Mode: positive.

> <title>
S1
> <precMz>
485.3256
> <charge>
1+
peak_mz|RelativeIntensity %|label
81.070|24|C6H9+
93.070|20|C7H9+
95.086|27|C7H11+
105.070|30|C8H9+
107.086|32|C8H11+
119.086|35|C9H11+
121.101|22|C9H13+
133.101|28|C10H13+
145.101|20|C11H13+
147.117|32|C11H15+
149.132|39|C11H17+
157.101|22|C12H13+
159.117|48|C12H15+
161.132|74|C12H17+
163.148|26|C12H19+
173.132|17|C13H17+
175.148|44|C13H19+
189.164|17|C14H21+
409.274|39|
427.284|100|
467.315|35|C30H43O4+
485.326|53|precursor
//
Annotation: Level 3: related to the [M+H-H2O]+ ion of Asiatic Acid, CC1CCC2(C(=O)O)CCC3(C)C(=CCC4C5(C)CC(O)C(O)C(C)(CO)C5CCC43C)C2C1C, with +O -H2 (+13.9793 Da). (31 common, 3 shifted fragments) That gives C30H45O5+. Treat the relationship as a lead only. Eluted at 254 s.

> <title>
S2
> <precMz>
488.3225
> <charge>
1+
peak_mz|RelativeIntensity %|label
55.055|16|C4H7+
67.055|17|C5H7+
79.055|18|C6H7+
81.071|15|C6H9+
83.050|100|C5H7O+
91.055|16|C7H7+
93.071|23|C7H9+
95.086|12|C7H11+
101.061|28|C5H9O2+
105.071|18|C8H9+
107.086|10|C8H11+
117.071|9|C9H9+
119.086|19|C9H11+
121.102|14|C9H13+
131.086|12|C10H11+
133.102|18|C10H13+
143.071|16|C7H11O3+
147.117|17|C11H15+
159.118|10|C12H15+
161.082|10|C7H13O4+
259.207|21|C18H27O+
437.290|16|
//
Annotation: Likely formula C25H42O8 ([M+NH4]+, ion C25H46NO8+). Estimated probability 0.90. Eluted at 264 s.

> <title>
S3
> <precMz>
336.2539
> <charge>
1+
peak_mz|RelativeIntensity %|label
55.055|6|C4H7+
67.055|17|C5H7+
69.071|15|C5H9+
79.055|8|C6H7+
81.071|18|C6H9+
83.086|8|C6H11+
93.071|15|C7H9+
95.086|15|C7H11+
105.070|8|C8H9+
107.086|13|C8H11+
109.102|7|C8H13+
119.086|8|C9H11+
121.102|9|C9H13+
133.101|6|C10H13+
161.133|7|C12H17+
259.205|9|C18H27O+
276.232|10|C18H30NO+
277.217|35|C18H29O2+
294.243|34|C18H32NO2+
308.258|10|C19H34NO2+
318.243|7|C20H32NO2+
336.254|100|precursor
//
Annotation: Composition C20H34NO3+; not identified further. Estimated probability 1.00. Eluted at 279 s.

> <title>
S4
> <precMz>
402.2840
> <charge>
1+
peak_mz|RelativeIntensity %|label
67.055|63|C5H7+
69.070|28|C5H9+
79.055|79|C6H7+
81.070|67|C6H9+
91.055|57|C7H7+
93.070|100|C7H9+
95.086|48|C7H11+
105.070|67|C8H9+
107.086|46|C8H11+
109.101|31|C8H13+
119.085|51|C9H11+
121.101|48|C9H13+
131.085|42|C10H11+
133.101|75|C10H13+
145.101|27|C11H13+
147.116|47|C11H15+
159.117|48|C12H15+
161.132|27|C12H17+
229.144|26|C12H21O4+
259.205|54|C18H27O+
269.175|36|C15H25O4+
351.253|68|
//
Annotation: Likely formula C21H36O6 ([M+NH4]+, ion C21H40NO6+). Estimated probability 0.98. Eluted at 243 s.

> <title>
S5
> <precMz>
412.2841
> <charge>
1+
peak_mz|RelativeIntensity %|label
81.070|5|C6H9+
93.070|5|C7H9+
105.070|4|C8H9+
107.086|4|C8H11+
121.065|100|C8H9O+
138.091|26|C8H12NO+
356.258|4|
394.274|10|
412.284|20|precursor
//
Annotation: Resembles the [M+H]+ spectrum of FA 18:4 amide of tyramine (m/z 396.2897); the precursor differs by +O. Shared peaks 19, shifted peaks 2. Formula C26H37NO3, [M+H]+. Likely change: an extra oxygen (hydroxylated or oxidized form). The link is tentative. Eluted at 255 s.

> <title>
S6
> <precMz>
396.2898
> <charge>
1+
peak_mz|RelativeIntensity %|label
79.055|5|C6H7+
81.071|6|C6H9+
91.055|5|C7H7+
93.070|12|C7H9+
107.086|8|C8H11+
119.086|5|C9H11+
121.065|100|C8H9O+
121.101|7|C9H13+
133.101|5|C10H13+
135.117|5|C10H15+
138.091|27|C8H12NO+
175.148|6|C13H19+
259.205|6|C18H27O+
396.290|38|precursor
//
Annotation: Likely formula C26H37NO2 ([M+H]+, ion C26H38NO2+). Estimated probability 0.95. Eluted at 249 s.

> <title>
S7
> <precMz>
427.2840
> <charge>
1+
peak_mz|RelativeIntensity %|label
81.071|16|C6H9+
93.070|19|C7H9+
95.086|19|C7H11+
105.070|23|C8H9+
107.086|19|C8H11+
119.086|23|C9H11+
121.101|11|C9H13+
133.101|16|C10H13+
135.117|8|C10H15+
145.101|10|C11H13+
147.117|22|C11H15+
149.132|47|C11H17+
157.101|12|C12H13+
159.117|25|C12H15+
161.132|52|C12H17+
163.148|14|
173.133|10|C13H17+
175.148|35|C13H19+
189.163|13|
391.262|14|C27H35O2+
409.273|29|C27H37O3+
427.284|100|precursor
//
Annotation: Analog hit: 9-acetyl-17-hydroxy-10,14-dimethyl-20-oxahexacyclo[11.9.0.0<2,10>.0<4,9>.0<14, 19>.0<19,21>]docosane | CC(=O)C12CCCCC1CC1C3CC4OC45CC(O)CCC5(C)C3CCC12C | [M+H-H2O]+ | delta +58.0055 | +C2H2O2. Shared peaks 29, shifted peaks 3. That gives C27H39O4+. The formula is firmer than the structure. Co-elutes with S1, which gives this ion as a fragment: possibly formed in the source. Eluted at 255 s.

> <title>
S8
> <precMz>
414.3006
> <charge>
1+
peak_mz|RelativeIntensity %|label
67.055|5|C5H7+
93.070|5|C7H9+
121.065|100|C8H9O+
138.091|21|C8H12NO+
396.289|4|C26H38NO2+
414.301|29|precursor
//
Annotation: Composition C26H40NO3+; not identified further. Likely class: Phenols. Estimated probability 1.00. Eluted at 273 s.

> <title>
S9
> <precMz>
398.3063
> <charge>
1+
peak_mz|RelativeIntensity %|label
67.055|7|C5H7+
81.071|11|C6H9+
93.070|8|C7H9+
95.086|7|C7H11+
121.065|100|C8H9O+
138.091|25|C8H12NO+
398.306|27|precursor
//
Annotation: Likely formula C26H39NO2 ([M+H]+, ion C26H40NO2+). Estimated probability 0.96. Eluted at 268 s.

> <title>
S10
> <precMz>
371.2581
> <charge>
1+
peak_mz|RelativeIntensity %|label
81.071|43|C6H9+
93.071|32|C7H9+
95.086|20|C7H11+
105.070|45|C8H9+
107.086|39|C8H11+
109.102|19|C8H13+
119.086|24|C9H11+
121.101|50|C9H13+
123.117|36|C9H15+
131.086|26|C10H11+
133.101|21|C10H13+
135.117|23|C10H15+
145.101|25|C11H13+
147.117|49|C11H15+
149.133|20|C11H17+
159.117|58|C12H15+
161.132|25|C12H17+
163.148|30|C12H19+
185.132|18|C14H17+
307.242|19|C23H31+
353.247|68|C24H33O2+
371.258|100|precursor
//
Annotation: Composition C24H35O3+; not identified further. Estimated probability 0.99. Eluted at 250 s.

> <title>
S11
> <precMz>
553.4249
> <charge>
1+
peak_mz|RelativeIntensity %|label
67.055|10|C5H7+
69.071|7|C5H9+
79.055|7|C6H7+
81.071|17|C6H9+
93.070|12|C7H9+
95.086|20|C7H11+
105.070|10|C8H9+
107.086|12|C8H11+
109.101|10|C8H13+
119.086|10|C9H11+
121.101|8|C9H13+
131.085|9|C10H11+
133.101|10|C10H13+
143.086|8|C11H11+
145.101|12|C11H13+
147.117|7|C11H15+
157.101|11|C12H13+
159.117|11|C12H15+
171.117|10|C13H15+
185.132|9|C14H17+
535.415|9|
553.424|100|precursor
//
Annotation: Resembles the [M+H]+ spectrum of Panaxatriol (CC1(C)CCCC(C)(C2CCC3(C)C2C(O)CC2C4(C)CCC(O)C(C)(C)C4C(O)CC23C)O1, m/z 477.3938); the precursor differs by +C6H4. (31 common, 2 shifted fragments) So [M+H]+ of C36H56O4. The scaffold is a hypothesis. Eluted at 252 s.

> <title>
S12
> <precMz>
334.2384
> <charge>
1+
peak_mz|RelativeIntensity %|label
67.055|17|C5H7+
69.071|12|C5H9+
79.055|18|C6H7+
81.071|25|C6H9+
91.055|18|C7H7+
93.071|23|C7H9+
95.086|21|C7H11+
105.071|20|C8H9+
107.086|14|C8H11+
109.102|11|C8H13+
119.086|19|C9H11+
121.102|18|C9H13+
131.086|9|C10H11+
133.102|18|C10H13+
145.101|11|C11H13+
147.117|16|C11H15+
159.117|9|C12H15+
257.190|9|C18H25O+
275.201|44|C18H27O2+
292.228|32|C18H30NO2+
316.228|16|C20H30NO2+
334.239|100|precursor
//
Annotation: Composition C20H32NO3+; not identified further. Estimated probability 1.00. Eluted at 259 s.

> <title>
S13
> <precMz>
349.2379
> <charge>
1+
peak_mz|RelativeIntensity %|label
67.055|14|C5H7+
69.071|10|C5H9+
79.055|15|C6H7+
81.070|20|C6H9+
91.055|16|C7H7+
93.070|17|C7H9+
95.086|14|C7H11+
105.070|21|C8H9+
107.086|13|C8H11+
109.101|7|C8H13+
117.070|9|C9H9+
119.085|17|C9H11+
121.102|8|C9H13+
131.085|16|C10H11+
133.101|20|C10H13+
145.101|22|C11H13+
147.117|14|C11H15+
159.116|16|C12H15+
239.178|7|
257.189|21|C18H25O+
275.200|17|C18H27O2+
349.236|100|precursor
//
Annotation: Composition C21H33O4+; not identified further. Estimated probability 1.00. Eluted at 243 s.

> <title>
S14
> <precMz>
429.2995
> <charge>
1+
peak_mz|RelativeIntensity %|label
81.071|57|C6H9+
93.070|35|C7H9+
95.086|62|C7H11+
105.070|76|C8H9+
107.086|57|C8H11+
119.086|65|C9H11+
121.101|33|C9H13+
123.117|34|C9H15+
131.086|52|C10H11+
133.101|59|C10H13+
145.101|69|C11H13+
147.117|66|C11H15+
149.132|46|C11H17+
159.117|77|C12H15+
161.132|100|C12H17+
173.133|45|C13H17+
187.147|45|
365.284|64|C26H37O+
383.295|42|C26H39O2+
393.278|40|C27H37O2+
411.289|90|C27H39O3+
429.299|90|precursor
//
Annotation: Composition C27H41O4+; not identified further. Estimated probability 1.00. Eluted at 252 s.

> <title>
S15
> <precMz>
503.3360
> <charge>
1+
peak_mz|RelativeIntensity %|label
81.070|60|C6H9+
93.070|36|C7H9+
95.086|45|C7H11+
105.070|58|C8H9+
107.086|100|C8H11+
109.101|66|C8H13+
119.086|54|C9H11+
121.101|27|C9H13+
133.101|32|C10H13+
135.117|26|C10H15+
145.101|27|C11H13+
147.080|30|C10H11O+
147.117|88|C11H15+
149.132|25|C11H17+
159.116|50|C12H15+
161.132|34|C12H17+
165.127|75|C11H17O+
175.148|27|C13H19+
329.210|24|C21H29O3+
467.315|49|C30H43O4+
485.325|71|C30H45O5+
503.337|74|precursor
//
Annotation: Composition C30H47O6+; not identified further. Estimated probability 1.00. Eluted at 255 s.

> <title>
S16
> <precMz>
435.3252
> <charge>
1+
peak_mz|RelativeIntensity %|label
69.070|6|C5H9+
81.071|10|C6H9+
95.086|12|C7H11+
105.070|11|C8H9+
107.086|10|C8H11+
109.101|15|C8H13+
119.086|11|C9H11+
121.101|9|C9H13+
131.085|7|C10H11+
133.101|9|C10H13+
145.101|13|C11H13+
147.116|9|C11H15+
157.101|6|C12H13+
159.117|16|C12H15+
161.132|14|C12H17+
173.132|6|C13H17+
187.148|6|C14H19+
201.164|8|C15H21+
203.180|12|C15H23+
229.195|16|C17H25+
389.319|8|C29H41+
435.325|100|precursor
//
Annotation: Composition C30H43O2+; not identified further. Estimated probability 1.00. Eluted at 251 s.

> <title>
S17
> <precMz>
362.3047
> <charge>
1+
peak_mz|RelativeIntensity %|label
67.055|6|C5H7+
71.086|24|C5H11+
79.055|6|C6H7+
81.070|12|C6H9+
86.097|5|C5H12N+
88.113|100|C5H14N+
91.054|8|C7H7+
93.070|7|C7H9+
95.086|6|C7H11+
105.070|7|C8H9+
107.086|10|C8H11+
119.086|10|C9H11+
121.101|5|C9H13+
133.101|5|C10H13+
147.116|5|C11H15+
170.117|8|C9H16NO2+
240.196|5|C14H26NO2+
275.201|5|C18H27O2+
304.262|5|
306.279|5|C20H36NO+
344.294|22|C23H38NO+
362.304|30|precursor
//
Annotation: Composition C23H40NO2+; not identified further. Estimated probability 0.97. Eluted at 295 s.

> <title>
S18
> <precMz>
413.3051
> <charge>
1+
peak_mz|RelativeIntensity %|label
81.071|29|C6H9+
93.070|19|C7H9+
95.086|35|C7H11+
105.071|37|C8H9+
107.086|27|C8H11+
109.102|14|C8H13+
119.086|38|C9H11+
121.102|17|C9H13+
133.101|29|C10H13+
135.117|7|C10H15+
145.101|16|C11H13+
147.117|47|C11H15+
149.133|29|C11H17+
159.117|33|C12H15+
161.133|69|C12H17+
163.148|21|C12H19+
173.133|33|C13H17+
175.148|100|C13H19+
187.148|15|C14H19+
377.287|6|C27H37O+
395.295|60|C27H39O2+
413.305|63|precursor
//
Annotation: Composition C27H41O3+; not identified further. Estimated probability 1.00. Eluted at 294 s.

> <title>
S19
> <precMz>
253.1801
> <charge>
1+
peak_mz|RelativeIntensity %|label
67.055|32|C5H7+
69.071|43|C5H9+
79.055|34|C6H7+
81.071|28|C6H9+
91.055|68|C7H7+
93.071|77|C7H9+
95.086|36|C7H11+
105.070|25|C8H9+
107.086|25|C8H11+
109.065|14|C7H9O+
117.070|75|C9H9+
119.086|29|C9H11+
121.102|85|C9H13+
131.086|57|C10H11+
133.101|25|C10H13+
143.086|16|
157.101|17|C12H13+
189.164|16|C14H21+
199.149|26|C15H19+
217.159|16|C15H21O+
235.170|100|C15H23O2+
253.180|36|precursor
//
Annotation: Composition C15H25O3+; not identified further. Estimated probability 1.00. Eluted at 257 s.

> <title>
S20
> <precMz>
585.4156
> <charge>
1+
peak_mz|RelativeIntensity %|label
67.055|41|C5H7+
69.071|25|C5H9+
79.055|41|C6H7+
81.071|48|C6H9+
83.086|21|
91.055|35|C7H7+
93.070|58|C7H9+
95.086|42|C7H11+
105.070|26|C8H9+
107.086|32|C8H11+
109.101|19|C8H13+
119.086|41|C9H11+
121.102|34|C9H13+
131.086|30|C10H11+
133.101|39|C10H13+
145.101|24|C11H13+
147.117|25|C11H15+
157.101|16|C12H13+
159.117|20|C12H15+
275.201|100|
293.211|16|
567.406|29|
//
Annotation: Level 3: related to the [M+H-H2O]+ ion of alisol A 24-acetate, CC(=O)OC(C(O)CC(C)C1=C2CC(O)C3C4(C)CCC(=O)C(C)(C)C4CCC3(C)C2(C)CC1)C(C)(C)O, with +C4H6O (+70.0419 Da). (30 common, 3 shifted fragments) Ion formula C36H57O6+. The scaffold is a hypothesis. Eluted at 260 s.

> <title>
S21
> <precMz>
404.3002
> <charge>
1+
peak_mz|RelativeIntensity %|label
67.055|66|C5H7+
69.071|19|C5H9+
79.055|40|C6H7+
81.070|95|C6H9+
91.055|20|C7H7+
93.070|74|C7H9+
95.086|57|C7H11+
105.070|18|C8H9+
107.086|40|C8H11+
109.101|23|C8H13+
121.101|37|C9H13+
123.117|18|C9H15+
131.085|25|C10H11+
133.101|18|C10H13+
135.117|31|C10H15+
149.132|39|C11H17+
159.117|20|C12H15+
173.132|19|C13H17+
243.210|32|C18H27+
261.221|100|C18H29O+
269.174|48|
353.268|76|
//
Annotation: Likely formula C21H38O6 ([M+NH4]+, ion C21H42NO6+). Estimated probability 0.98. Eluted at 256 s.

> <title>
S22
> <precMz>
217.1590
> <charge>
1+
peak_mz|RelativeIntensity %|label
67.055|5|C5H7+
69.071|5|C5H9+
81.070|5|C6H9+
83.086|5|C6H11+
91.055|100|C7H7+
95.086|18|C7H11+
105.070|18|C8H9+
117.070|92|C9H9+
119.086|9|C9H11+
121.102|5|C9H13+
129.070|21|C10H9+
131.086|67|C10H11+
133.102|11|C10H13+
143.086|30|C11H11+
145.101|5|C11H13+
157.101|20|C12H13+
171.117|5|C13H15+
173.133|5|C13H17+
199.148|28|C15H19+
217.159|60|precursor
//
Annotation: Composition C15H21O+; not identified further. Estimated probability 1.00. May be an in-source fragment of S19. Eluted at 257 s.

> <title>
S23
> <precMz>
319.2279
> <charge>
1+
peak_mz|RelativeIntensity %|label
69.071|6|
81.071|3|C6H9+
93.071|2|C7H9+
95.086|5|C7H11+
107.086|4|C8H11+
109.102|8|C8H13+
123.117|2|C9H15+
133.101|2|C10H13+
139.076|4|C8H11O2+
147.117|9|C11H15+
149.097|7|C10H13O+
151.112|2|C10H15O+
165.128|13|C11H17O+
171.117|2|
191.144|9|C13H19O+
195.102|2|
199.148|3|C15H19+
217.160|7|C15H21O+
255.211|21|C19H27+
273.222|11|C19H29O+
301.217|5|C20H29O2+
319.228|100|precursor
//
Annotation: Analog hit: 7-hydroxy-1,4a-dimethyl-9-oxo-7-propan-2-yl-2,3,4,4b,5,6,10,10a-octahydrophenanthrene-1-carboxylic acid | CC(C)C1(O)C=C2C(=O)CC3C(C)(C(=O)O)CCCC3(C)C2CC1 | [M+H-H2O]+ | delta +2.0157 | +H2. (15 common, 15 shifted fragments) That gives C20H31O3+. Treat the relationship as a lead only. Eluted at 274 s.

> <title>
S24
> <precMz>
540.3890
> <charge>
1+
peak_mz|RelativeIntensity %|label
67.055|32|C5H7+
79.055|42|C6H7+
81.071|81|C6H9+
91.055|32|C7H7+
93.070|86|C7H9+
95.050|42|C6H7O+
95.086|64|C7H11+
105.070|87|C8H9+
107.086|100|C8H11+
109.065|28|C7H9O+
109.101|45|C8H13+
119.086|52|C9H11+
121.101|45|C9H13+
125.096|53|C8H13O+
131.085|39|C10H11+
133.101|58|C10H13+
135.116|25|C10H15+
145.101|54|C11H13+
147.117|41|C11H15+
157.101|29|C12H13+
159.117|39|C12H15+
173.132|28|C13H17+
//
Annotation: Likely formula C30H50O7 ([M+NH4]+, ion C30H54NO7+). Estimated probability 0.94. Eluted at 247 s.

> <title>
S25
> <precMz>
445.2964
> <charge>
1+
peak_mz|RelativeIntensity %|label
81.071|41|C6H9+
85.066|49|
93.071|32|C7H9+
95.086|39|C7H11+
105.071|54|C8H9+
107.086|40|C8H11+
119.086|54|C9H11+
121.102|22|C9H13+
133.102|38|C10H13+
145.102|25|C11H13+
147.117|38|C11H15+
149.133|44|C11H17+
157.102|28|C12H13+
159.118|41|C12H15+
161.133|77|C12H17+
163.149|25|
173.133|25|C13H17+
175.149|60|C13H19+
189.165|21|
409.274|50|C27H37O3+
427.285|100|C27H39O4+
445.297|58|precursor
//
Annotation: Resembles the [M+H]+ spectrum of 9-acetyl-17-hydroxy-10,14-dimethyl-20-oxahexacyclo[11.9.0.0<2,10>.0<4,9>.0<14, 19>.0<19,21>]docosane (CC(=O)C12CCCCC1CC1C3CC4OC45CC(O)CCC5(C)C3CCC12C, m/z 387.2894); the precursor differs by +C2H2O2. (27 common, 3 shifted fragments) Formula C27H40O5, [M+H]+. Treat the relationship as a lead only. Eluted at 263 s.

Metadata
Organism: Persicaria chinensis
Mass spectrometer: Q Exactive
Study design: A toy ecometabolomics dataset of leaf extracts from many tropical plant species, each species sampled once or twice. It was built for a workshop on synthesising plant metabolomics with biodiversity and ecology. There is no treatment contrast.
Extract: ethyl acetate (100%)
Method: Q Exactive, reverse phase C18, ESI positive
Material: leaves
Study: sdiv ecometabolomics toydataset
